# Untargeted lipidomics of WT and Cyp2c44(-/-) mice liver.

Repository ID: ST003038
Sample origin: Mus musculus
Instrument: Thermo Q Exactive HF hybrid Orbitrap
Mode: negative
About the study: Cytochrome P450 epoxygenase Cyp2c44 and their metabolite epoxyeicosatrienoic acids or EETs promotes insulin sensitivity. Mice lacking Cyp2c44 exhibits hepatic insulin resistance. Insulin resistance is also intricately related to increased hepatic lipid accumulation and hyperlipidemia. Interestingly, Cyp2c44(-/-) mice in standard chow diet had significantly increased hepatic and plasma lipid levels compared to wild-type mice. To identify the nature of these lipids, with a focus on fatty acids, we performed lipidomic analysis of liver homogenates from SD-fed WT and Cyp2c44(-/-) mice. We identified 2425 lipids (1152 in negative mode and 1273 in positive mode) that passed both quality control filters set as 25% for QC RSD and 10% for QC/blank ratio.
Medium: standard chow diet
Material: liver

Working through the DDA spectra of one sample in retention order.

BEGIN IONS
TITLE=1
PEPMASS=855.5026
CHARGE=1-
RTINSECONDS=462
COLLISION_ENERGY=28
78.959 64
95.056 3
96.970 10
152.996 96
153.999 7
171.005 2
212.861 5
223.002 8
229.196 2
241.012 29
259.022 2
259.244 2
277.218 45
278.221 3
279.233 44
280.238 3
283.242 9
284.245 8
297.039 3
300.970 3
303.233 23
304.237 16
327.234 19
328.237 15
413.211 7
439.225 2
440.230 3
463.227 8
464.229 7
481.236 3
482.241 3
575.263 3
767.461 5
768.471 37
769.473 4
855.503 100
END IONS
PI 18:2_18:3, C45H77O13P, [M-H]-; phosphatidylinositol by its class-specific fragments. Double-bond positions are not determined.
Assigned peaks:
- 855.503 C45H76O13P- precursor
- 327.234 C22H31O2-
- 303.233 C20H31O2-
- 279.233 C18H31O2-
- 277.218 C18H29O2-
- 241.012 C6H10O8P-
- 223.002 C6H8O7P-
- 152.996 C3H6O5P-
- 96.970 H2O4P-
- 78.959 O3P-

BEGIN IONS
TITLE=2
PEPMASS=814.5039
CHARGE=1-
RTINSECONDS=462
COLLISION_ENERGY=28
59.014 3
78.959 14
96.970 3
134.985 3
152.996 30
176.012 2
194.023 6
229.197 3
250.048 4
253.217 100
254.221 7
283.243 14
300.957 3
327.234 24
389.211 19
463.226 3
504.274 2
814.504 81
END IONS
No annotation.

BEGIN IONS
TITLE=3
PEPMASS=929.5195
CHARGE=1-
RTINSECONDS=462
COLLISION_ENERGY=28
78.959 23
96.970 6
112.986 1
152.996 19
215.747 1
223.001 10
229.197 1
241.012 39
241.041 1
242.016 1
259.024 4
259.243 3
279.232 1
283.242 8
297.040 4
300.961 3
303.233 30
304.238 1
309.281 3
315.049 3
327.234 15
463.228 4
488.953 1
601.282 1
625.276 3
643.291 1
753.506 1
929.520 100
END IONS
PI 20:4_22:6, C51H79O13P, [M-H]-; phosphatidylinositol by its class-specific fragments.
Assigned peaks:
- 929.520 C51H78O13P- precursor
- 327.234 C22H31O2-
- 315.049 C9H16O10P-
- 309.281 C20H37O2-
- 303.233 C20H31O2-
- 300.961 C6H6O12P-
- 297.040 C9H14O9P-
- 259.243 C19H31-
- 259.024 C6H12O9P-
- 241.012 C6H10O8P-
- 223.001 C6H8O7P-
- 152.996 C3H6O5P-
- 96.970 H2O4P-
- 78.959 O3P-

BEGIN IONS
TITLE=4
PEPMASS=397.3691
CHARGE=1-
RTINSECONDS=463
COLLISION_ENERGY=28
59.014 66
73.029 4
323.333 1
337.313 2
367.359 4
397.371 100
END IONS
Ion formula C25H49O3-; adduct and structure open. Likely class: Fatty Acyls. Confidence 1.00.
Assigned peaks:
- 397.371 C25H49O3- precursor
- 367.359 C24H47O2- loss of CH2O
- 73.029 C3H5O2-
- 59.014 C2H3O2-

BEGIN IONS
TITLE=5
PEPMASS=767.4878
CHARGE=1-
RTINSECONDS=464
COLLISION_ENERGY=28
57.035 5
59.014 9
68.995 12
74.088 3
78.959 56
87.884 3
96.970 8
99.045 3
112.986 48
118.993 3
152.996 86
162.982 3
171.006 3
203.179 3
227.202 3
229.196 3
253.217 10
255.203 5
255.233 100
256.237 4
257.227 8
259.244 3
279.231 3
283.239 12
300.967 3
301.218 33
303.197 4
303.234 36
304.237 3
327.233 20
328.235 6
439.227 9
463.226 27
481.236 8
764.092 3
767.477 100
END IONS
[M-H]- of PG 16:0_20:5, C42H73O10P (rule-based lipid annotation). Chain lengths come from the fragments; sn-positions and double-bond positions are open.
Assigned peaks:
- 481.236 C25H38O7P-
- 463.226 C25H36O6P-
- 439.227 C23H36O6P-
- 327.233 C22H31O2-
- 303.234 C20H31O2-
- 301.218 C20H29O2-
- 257.227 C19H29-
- 255.233 C16H31O2-
- 253.217 C16H29O2-
- 152.996 C3H6O5P-
- 96.970 H2O4P-
- 78.959 O3P-
- 59.014 C2H3O2-
- 57.035 C3H5O-
